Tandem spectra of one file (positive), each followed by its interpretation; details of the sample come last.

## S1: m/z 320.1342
(70.0660, 244) = C4H8N+
(72.0817, 195) = C4H10N+
(116.0712, 258) = C5H10NO2+
(128.0710, 282) = C6H10NO2+ loss of C7H12O6
(217.1187, 217)
(224.0924, 376) = C11H14NO4+ loss of C2H8O4
(256.1178, 293)
(274.1305, 375) = C12H20NO6+ loss of CH2O2
(284.1140, 999) = C13H18NO6+ loss of 2 H2O
(302.1243, 988) = C13H20NO7+ loss of H2O
Result: Ion formula C13H22NO8+; adduct and structure open. Class: Carboxylic acids and derivatives. (p = 1.00). tR 4.6 min.

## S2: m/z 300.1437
(81.0343, 138) = C5H5O+
(121.0653, 344) = C8H9O+ loss of C6H13NO5
(150.0918, 68) = C9H12NO+ loss of C5H10O5
(162.0768, 72) = C6H12NO4+ loss of C8H10O2
(167.0710, 62) = C9H11O3+ loss of C5H11NO3
(186.1130, 32)
(264.1235, 131) = C14H18NO4+ loss of 2 H2O
(282.1346, 999) = C14H20NO5+ loss of H2O
(283.1376, 48)
(300.1480, 59) = C14H22NO6+ precursor
Result: Ion C14H22NO6+, likely [M+H]+ of C14H21NO6; structure open. (p = 0.97). tR 4.6 min.
Structure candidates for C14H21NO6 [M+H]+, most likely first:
- Oc1ccc(CCNCC2(O)OCC(O)C(O)C2O)cc1 (in silico), p=0.06
- OCC1OC(O)(CNCCc2ccc(O)cc2)C(O)C1O (in silico), p=0.05
- none of these, p=0.89

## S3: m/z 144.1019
(56.0503, 90) = C3H6N+ loss of C4H8O2
(60.0452, 116) = C2H6NO+ loss of C5H8O
(71.0500, 112) = C4H7O+ loss of C3H7NO
(88.0401, 424) = C3H6NO2+ loss of C4H8
(98.0608, 149) = C5H8NO+ loss of C2H6O
(98.0971, 739) = C6H12N+ loss of CH2O2
(99.0448, 467) = C5H7O2+ loss of C2H7N
(102.0557, 85) = C4H8NO2+ loss of C3H6
(127.0395, 134)
(144.1024, 999) = C7H14NO2+ precursor
Result: Ion formula C7H14NO2+; adduct and structure open. Class: Carboxylic acids and derivatives. (p = 1.00). tR 4.6 min.

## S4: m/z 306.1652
(60.0452, 60) = C2H6NO+
(69.0707, 29)
(70.0659, 28)
(86.0972, 999) = C5H12N+
(106.0505, 49) = C3H8NO3+
(157.0614, 53) = C6H9N2O3+ loss of C6H15NO3
(173.1291, 256) = C8H17N2O2+ loss of C4H7NO4
(175.0720, 71) = C6H11N2O4+ loss of C6H13NO2
(193.0825, 249) = C6H13N2O5+ loss of C6H11NO
(201.1239, 126) = C9H17N2O3+ loss of C3H7NO3
Result: Ion C12H24N3O6+, likely [M+H]+ of C12H23N3O6; structure open. Class: Polypeptides. (p = 0.97). tR 4.6 min.
Structure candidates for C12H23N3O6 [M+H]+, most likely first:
- Leu-Ser-Ser, CC(C)CC(N)C(=O)NC(CO)C(=O)NC(CO)C(=O)O, p=0.39
- Ile-Ser-Ser, CCC(C)C(N)C(=O)NC(CO)C(=O)NC(CO)C(=O)O, p=0.08
- none of these, p=0.53

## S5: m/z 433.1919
(72.0816, 715) = C4H10N+
(156.0772, 453) = C6H10N3O2+
(187.0721, 657) = C7H11N2O4+
(205.0826, 999) = C7H13N2O5+
(334.1251, 416) = C12H20N3O8+ loss of C5H9NO
(386.1456, 202)
(398.1481, 263)
(415.1798, 224)
(416.1583, 518)
(433.1934, 544) = C17H29N4O9+ precursor
Result: Ion C17H29N4O9+, likely [M+H]+ of C17H28N4O9; structure open. (p = 0.97). tR 4.6 min.

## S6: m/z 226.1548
(84.0451, 39)
(97.0291, 144) = C5H5O2+ loss of C6H15N3
(125.0715, 38)
(130.0504, 67)
(152.0709, 39)
(180.0661, 198)
(208.0614, 53)
(209.1291, 999) = C11H17N2O2+ loss of NH3
(210.1325, 43)
(226.1558, 648) = C11H20N3O2+ precursor
Result: Ion C11H20N3O2+, likely [M+H]+ of C11H19N3O2; structure open. Class: Carboxylic acids and derivatives. (p = 0.91). tR 4.6 min.
Structure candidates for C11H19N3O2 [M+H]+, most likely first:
- NCCCCC1NC(=O)C2CCCN2C1=O, p=0.40
- none of these, p=0.60

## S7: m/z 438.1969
(85.0293, 183) = C4H5O2+
(86.0972, 153) = C5H12N+
(132.1025, 213) = C6H14NO2+
(144.1026, 124) = C7H14NO2+
(210.1134, 190) = C11H16NO3+
(230.1398, 506) = C11H20NO4+
(248.1504, 153) = C11H22NO5+ loss of C7H10O6
(258.1343, 999) = C12H20NO5+ loss of C6H12O6
(276.1451, 979) = C12H22NO6+ loss of C6H10O5
(402.1783, 224) = C18H28NO9+ loss of 2 H2O
Result: Ion formula C18H32NO11+; adduct and structure open. (p = 0.96). tR 4.6 min.

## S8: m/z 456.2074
(85.0292, 97) = C4H5O2+
(86.0972, 72) = C5H12N+
(132.1025, 140) = C6H14NO2+
(144.1024, 208) = C7H14NO2+
(210.1129, 96) = C11H16NO3+
(230.1395, 263) = C11H20NO4+
(248.1502, 116) = C11H22NO5+
(258.1343, 826) = C12H20NO5+ loss of C6H14O7
(276.1451, 999) = C12H22NO6+ loss of C6H12O6
(438.2005, 89) = C18H32NO11+ loss of H2O
Result: Ion formula C18H34NO12+; adduct and structure open. (p = 1.00). tR 4.6 min.

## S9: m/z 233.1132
(70.0296, 230) = C3H4NO+ loss of C6H13NO4
(72.0816, 568) = C4H10N+ loss of C5H7NO5
(118.0868, 364) = C5H12NO2+ loss of C4H5NO3
(122.0242, 155) = C6H4NO2+ loss of C3H13NO3
(140.0347, 999) = C6H6NO3+ loss of C3H11NO2
(187.1083, 729) = C8H15N2O3+ loss of CH2O2
(188.0712, 796)
(188.1285, 247)
(189.0664, 170)
(216.0663, 388)
Result: Ion C9H17N2O5+, likely [M+H]+ of C9H16N2O5; structure open. (p = 0.99). tR 4.6 min.

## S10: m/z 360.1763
(70.0659, 198) = C4H8N+
(97.0289, 130) = C5H5O2+
(168.0659, 217) = C8H10NO3+ loss of C7H16N2O4
(186.0764, 289) = C8H12NO4+ loss of C7H14N2O3
(297.1097, 167) = C13H17N2O6+ loss of C2H9NO
(315.1225, 130)
(342.1226, 110)
(342.1666, 999) = C15H24N3O6+ loss of H2O
(343.1140, 183)
(360.1787, 383) = C15H26N3O7+ precursor
Result: Formula only (level 4): C15H25N3O7, [M+H]+. tR 4.6 min.

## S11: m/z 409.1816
(86.0970, 318) = C5H12N+
(164.1074, 190) = C10H14NO+
(212.0559, 115) = C9H10NO5+ loss of C7H19NO5
(230.1401, 209) = C11H20NO4+ loss of C5H9NO6
(247.0412, 136) = C4H11N2O10+ loss of C12H18
(247.1292, 104) = C10H19N2O5+ loss of C6H10O5
(265.0588, 106)
(325.1404, 999) = C15H21N2O6+ loss of CH8O4
(355.1493, 166)
(373.1641, 347)
Result: Ion C16H29N2O10+, likely [M+H]+ of C16H28N2O10; structure open. (p = 0.95). tR 4.6 min.
Structure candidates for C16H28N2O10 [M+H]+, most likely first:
- N-(1-deoxyfructos-1-yl)-isoleucyl-aspartate, CCC(C)C(NCC1(O)OCC(O)C(O)C1O)C(=O)NC(CC(=O)O)C(=O)O, p=0.23
- CC(C)CC(NCC(=O)C(O)C(O)C(O)CO)C(=O)NC(CC(=O)O)C(=O)O (in silico), p=0.04
- none of these, p=0.73

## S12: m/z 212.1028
(86.0608, 39)
(97.0290, 147) = C5H5O2+ loss of C4H9N3O
(98.0606, 85) = C5H8NO+ loss of C4H6N2O2
(124.0398, 51) = C6H6NO2+ loss of C3H8N2O
(125.0713, 71) = C6H9N2O+ loss of C3H5NO2
(153.0662, 62) = C7H9N2O2+ loss of C2H5NO
(156.0658, 46) = C7H10NO3+ loss of C2H4N2
(182.1181, 48)
(194.0816, 45)
(195.0767, 999) = C9H11N2O3+ loss of NH3
Result: Ion formula C9H14N3O3+; adduct and structure open. (p = 1.00). tR 4.6 min.

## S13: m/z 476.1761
(73.0291, 111) = C3H5O2+
(182.0820, 271) = C9H12NO3+
(194.0817, 190) = C10H12NO3+
(214.1077, 115) = C10H16NO4+
(280.1187, 158) = C14H18NO5+ loss of C6H12O7
(308.1135, 396) = C15H18NO6+ loss of C5H12O6
(314.1150, 125)
(326.1247, 999) = C15H20NO7+ loss of C5H10O5
(458.1709, 184)
(476.1823, 405) = C20H30NO12+ precursor
Result: Ion C20H30NO12+, likely [M+H]+ of C20H29NO12; structure open. Class: Carboxylic acids and derivatives. (p = 0.97). tR 4.6 min.

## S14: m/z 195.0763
(59.0500, 24)
(70.0659, 41) = C4H8N+ loss of C5H3NO3
(89.0604, 11)
(125.0714, 834) = C6H9N2O+ loss of C3H2O2
(136.0758, 11)
(137.1077, 55)
(153.0663, 326) = C7H9N2O2+ loss of C2H2O
(177.1032, 22)
(178.0870, 17)
(195.0768, 999) = C9H11N2O3+ precursor
Result: Ion formula C9H11N2O3+; adduct and structure open. May be an in-source fragment. (p = 1.00). tR 4.7 min.

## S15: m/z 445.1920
(70.0659, 999) = C4H8N+
(130.0508, 150) = C5H8NO3+
(136.0762, 131) = C8H10NO+
(148.0611, 152) = C5H10NO4+
(199.1081, 781) = C9H15N2O3+
(227.1032, 733) = C10H15N2O4+
(298.1396, 156)
(361.1403, 447)
(409.1638, 128)
(427.1833, 135) = C18H27N4O8+ loss of H2O
Result: Ion C18H29N4O9+, likely [M+H]+ of C18H28N4O9; structure open. Class: Polypeptides. (p = 0.97). tR 4.7 min.

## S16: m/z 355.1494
(70.0658, 194) = C4H8N+
(84.0451, 113) = C4H6NO+
(189.0664, 267) = C10H9N2O2+ loss of C6H14O5
(231.0772, 484)
(249.0876, 638) = C12H13N2O4+ loss of C4H10O3
(250.0955, 518) = C12H14N2O4+•
(267.0983, 273) = C12H15N2O5+ loss of C4H8O2
(268.1063, 374) = C12H16N2O5+•
(337.1418, 244) = C16H21N2O6+ loss of H2O
(355.1510, 999) = C16H23N2O7+ precursor
Result: Formula only (level 4): ion C16H23N2O7+; adduct uncertain. Possibly an in-source product of S11. tR 4.7 min.

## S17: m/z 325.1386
(85.0292, 423) = C4H5O2+
(97.0291, 226) = C5H5O2+
(127.0396, 207) = C6H7O3+ loss of C9H14N2O3
(136.0762, 226) = C8H10NO+ loss of C7H11NO5
(164.1077, 323) = C10H14NO+ loss of C5H7NO5
(165.0552, 327) = C9H9O3+ loss of C6H12N2O3
(182.0819, 188) = C9H12NO3+ loss of C6H9NO3
(280.1188, 661) = C14H18NO5+ loss of CH3NO
(308.1143, 573) = C15H18NO6+ loss of NH3
(325.1413, 999) = C15H21N2O6+ precursor
Result: Ion formula C15H21N2O6+; adduct and structure open. Class: Carboxylic acids and derivatives. (p = 0.99). tR 4.7 min.

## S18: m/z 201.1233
(84.0452, 26)
(86.0971, 65) = C5H12N+ loss of C4H5NO3
(123.0920, 694) = C7H11N2+ loss of C2H6O3
(142.0503, 48) = C6H8NO3+ loss of C3H9N
(156.0658, 81) = C7H10NO3+ loss of C2H7N
(165.1026, 38)
(183.1131, 999) = C9H15N2O2+ loss of H2O
(184.0611, 52)
(184.1165, 21)
(201.1236, 401) = C9H17N2O3+ precursor
Result: Ion formula C9H17N2O3+; adduct and structure open. (p = 1.00). tR 4.7 min.

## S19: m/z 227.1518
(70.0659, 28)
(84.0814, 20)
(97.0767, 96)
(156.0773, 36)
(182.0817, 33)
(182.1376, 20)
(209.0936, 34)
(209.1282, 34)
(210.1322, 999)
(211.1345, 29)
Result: No confident match or formula. tR 4.7 min.

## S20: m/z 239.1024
(70.0660, 17)
(88.0400, 20) = C3H6NO2+ loss of C8H9NO2
(96.0451, 437) = C5H6NO+ loss of C6H9NO3
(98.0607, 14)
(110.0720, 14)
(114.0556, 15)
(116.0712, 113) = C5H10NO2+ loss of C6H5NO2
(193.0975, 88) = C10H13N2O2+ loss of CH2O2
(194.0819, 28) = C10H12NO3+ loss of CH3NO
(239.1031, 999) = C11H15N2O4+ precursor
Result: Ion formula C11H15N2O4+; adduct and structure open. Class: Carboxylic acids and derivatives. (p = 0.99). tR 4.7 min.

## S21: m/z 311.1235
(84.0451, 47) = C4H6NO+
(126.0919, 52) = C7H12NO+ loss of C7H7NO5
(136.0761, 999) = C8H10NO+ loss of C6H9NO5
(140.1075, 52) = C8H14NO+ loss of C6H5NO5
(148.0610, 96) = C5H10NO4+ loss of C9H9NO2
(263.1397, 469)
(275.1035, 82) = C14H15N2O4+ loss of 2 H2O
(293.1148, 228) = C14H17N2O5+ loss of H2O
(293.1516, 44)
(311.1255, 375) = C14H19N2O6+ precursor
Result: Ion formula C14H19N2O6+; adduct and structure open. (p = 1.00). tR 4.7 min.

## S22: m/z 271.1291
(70.0659, 83) = C4H8N+
(74.0608, 77) = C3H8NO+ loss of C9H11NO4
(84.0451, 157) = C4H6NO+ loss of C8H13NO4
(96.0450, 70) = C5H6NO+ loss of C7H13NO4
(118.0504, 124) = C4H8NO3+ loss of C8H11NO2
(128.0711, 69) = C6H10NO2+ loss of C6H9NO3
(137.0600, 165) = C8H9O2+ loss of C4H10N2O3
(181.0978, 441) = C9H13N2O2+ loss of C3H6O3
(253.1178, 116)
(271.1299, 999) = C12H19N2O5+ precursor
Result: Tentative composition C12H19N2O5+. Another ion of the same compound would help confirm this. (p = 0.86). tR 4.7 min.

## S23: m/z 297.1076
(84.0452, 84) = C4H6NO+
(96.0451, 275) = C5H6NO+
(136.0762, 61) = C8H10NO+ loss of C5H7NO5
(164.1076, 52) = C10H14NO+ loss of C3H3NO5
(233.1483, 60)
(251.1035, 85) = C12H15N2O4+ loss of CH2O2
(261.1422, 112)
(279.0981, 56) = C13H15N2O5+ loss of H2O
(279.1519, 119)
(297.1087, 999) = C13H17N2O6+ precursor
Result: Ion formula C13H17N2O6+; adduct and structure open. Another ion of the same compound would help confirm this. (p = 0.92). tR 4.8 min.

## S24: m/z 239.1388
(70.0659, 39)
(88.0401, 44) = C3H6NO2+ loss of C9H13NO
(96.0450, 999) = C5H6NO+ loss of C7H13NO2
(98.0607, 30)
(116.0712, 270) = C5H10NO2+ loss of C7H9NO
(144.0660, 25)
(193.0976, 216) = C10H13N2O2+ loss of C2H6O
(194.0820, 49) = C10H12NO3+ loss of C2H7N
(194.1173, 21)
(239.1380, 110) = C12H19N2O3+ precursor
Result: Ion formula C12H19N2O3+; adduct and structure open. (p = 0.98). tR 4.8 min.

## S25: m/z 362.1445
(178.0869, 123) = C10H12NO2+ loss of C5H12O7
(182.0816, 186) = C9H12NO3+ loss of C6H12O6
(183.1137, 112)
(194.0817, 113) = C10H12NO3+ loss of C5H12O6
(196.0973, 139) = C10H14NO3+ loss of C5H10O6
(201.1238, 117)
(212.0924, 999) = C10H14NO4+ loss of C5H10O5
(230.1031, 752) = C10H16NO5+ loss of C5H8O4
(274.1406, 142)
(362.1438, 273) = C15H24NO9+ precursor
Result: Tentative composition C15H24NO9+. (p = 0.82). tR 4.8 min.

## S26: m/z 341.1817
(70.0660, 643) = C4H8N+
(81.0342, 93) = C5H5O+
(98.9849, 314)
(109.0290, 186) = C6H5O2+
(126.0554, 82) = C6H8NO2+
(180.1021, 157) = C10H14NO2+ loss of C5H11N3O3
(181.0980, 83) = C9H13N2O2+ loss of C6H12N2O3
(210.0761, 97)
(225.0170, 103)
(245.1140, 999) = C10H17N2O5+ loss of C5H8N2
Result: Ion C15H25N4O5+, likely [M+H]+ of C15H24N4O5; structure open. (p = 0.99). tR 4.8 min.

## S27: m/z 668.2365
(85.0292, 216) = C4H5O2+
(97.0293, 123) = C5H5O2+
(127.0395, 116) = C6H7O3+
(182.0815, 179) = C9H12NO3+
(260.0919, 170)
(263.0602, 180)
(280.1188, 190) = C14H18NO5+
(308.1139, 458) = C15H18NO6+
(326.1244, 999) = C15H20NO7+
(344.0881, 132)
Result: Ion C27H42NO18+, likely [M+H]+ of C27H41NO18; structure open. (p = 0.98). tR 4.8 min.

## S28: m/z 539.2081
(57.0343, 72) = C3H5O+
(61.0293, 40) = C2H5O2+
(69.0343, 38)
(73.0292, 229) = C3H5O2+
(85.0293, 54) = C4H5O2+
(97.0291, 194) = C5H5O2+
(115.0396, 127) = C5H7O3+
(197.0931, 44) = C9H13N2O3+
(257.1138, 77) = C11H17N2O5+
(275.1246, 999) = C11H19N2O6+
Result: Ion formula C21H35N2O14+; adduct and structure open. Class: Carboxylic acids and derivatives. (p = 0.96). tR 4.8 min.

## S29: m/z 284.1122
(70.0659, 44) = C4H8N+
(86.0607, 45) = C4H8NO+ loss of C9H10O5
(88.0764, 371) = C4H10NO+ loss of C9H8O5
(98.0607, 54) = C5H8NO+ loss of C8H10O5
(113.0602, 59) = C6H9O2+ loss of C7H9NO4
(130.0867, 121) = C6H12NO2+ loss of C7H6O4
(137.0601, 999) = C8H9O2+ loss of C5H9NO4
(196.0972, 143) = C10H14NO3+ loss of C3H4O3
(206.1181, 228) = C12H16NO2+ loss of CH2O4
(266.1385, 73)
Result: Ion formula C13H18NO6+; adduct and structure open. (p = 1.00). tR 4.8 min.

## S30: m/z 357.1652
(70.0659, 193) = C4H8N+
(182.0818, 448) = C9H12NO3+ loss of C7H13NO4
(195.0771, 107) = C9H11N2O3+ loss of C7H14O4
(195.1130, 97) = C10H15N2O2+ loss of C6H10O5
(213.0875, 77) = C9H13N2O4+ loss of C7H12O3
(311.1248, 198) = C14H19N2O6+ loss of C2H6O
(339.1189, 133)
(339.1557, 336) = C16H23N2O6+ loss of H2O
(340.1425, 96)
(357.1671, 999) = C16H25N2O7+ precursor
Result: The ion is best explained as C16H25N2O7+. tR 4.8 min.

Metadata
Source given for the study: cereal vinegar sediment (food)
Mass spectrometer: Q Exactive HF-X
Method: positive mode, HSS T3, Q Exactive HF-X
Material: cereal vinegar sediment
Extract: 80% methanol
Title: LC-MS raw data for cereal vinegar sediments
Tags: cereal vinegar sediment, LC-MS
Repository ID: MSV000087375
